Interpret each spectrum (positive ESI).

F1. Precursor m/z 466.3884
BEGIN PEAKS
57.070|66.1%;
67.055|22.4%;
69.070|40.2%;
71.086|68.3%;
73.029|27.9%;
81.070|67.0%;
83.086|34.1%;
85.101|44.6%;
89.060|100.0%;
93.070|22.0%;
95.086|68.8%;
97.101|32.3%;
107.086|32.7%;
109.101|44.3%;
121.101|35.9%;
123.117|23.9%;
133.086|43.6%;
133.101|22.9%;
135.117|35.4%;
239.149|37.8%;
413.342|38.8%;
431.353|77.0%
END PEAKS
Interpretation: Main product ions: 431.353 C28H47O3+, 95.086 C7H11+. Ion C28H52NO4+, likely [M+NH4]+ of C28H48O4; structure open. Confidence 0.95. RT = 5.8 min

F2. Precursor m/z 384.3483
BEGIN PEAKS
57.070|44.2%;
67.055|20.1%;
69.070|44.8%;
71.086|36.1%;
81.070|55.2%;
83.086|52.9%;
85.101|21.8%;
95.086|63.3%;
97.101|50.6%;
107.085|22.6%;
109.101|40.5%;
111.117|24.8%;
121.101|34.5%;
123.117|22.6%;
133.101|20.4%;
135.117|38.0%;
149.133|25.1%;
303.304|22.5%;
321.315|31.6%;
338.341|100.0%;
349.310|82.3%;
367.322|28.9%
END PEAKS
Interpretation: Ion formula C23H46NO3+; adduct and structure open. Confidence 0.99. RT = 5.8 min

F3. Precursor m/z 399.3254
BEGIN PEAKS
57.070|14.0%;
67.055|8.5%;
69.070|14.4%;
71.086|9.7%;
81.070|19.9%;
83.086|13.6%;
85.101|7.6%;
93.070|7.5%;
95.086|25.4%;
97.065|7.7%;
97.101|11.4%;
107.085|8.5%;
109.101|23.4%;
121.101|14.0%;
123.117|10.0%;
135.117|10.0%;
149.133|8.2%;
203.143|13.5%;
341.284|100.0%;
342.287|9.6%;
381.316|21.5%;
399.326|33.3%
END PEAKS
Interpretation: Ion formula C27H43O2+; adduct and structure open. Confidence 1.00. RT = 5.8 min

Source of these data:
Sample origin: Homo sapiens
Mass spectrometer: Q Exactive
Preparation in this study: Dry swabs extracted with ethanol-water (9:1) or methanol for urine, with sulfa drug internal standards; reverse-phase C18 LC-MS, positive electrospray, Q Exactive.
Method: C18 positive ESI, Q Exactive
Title: Amerindians UrbanizationGradient
Keywords: feces, urine, skin, urban
Accession: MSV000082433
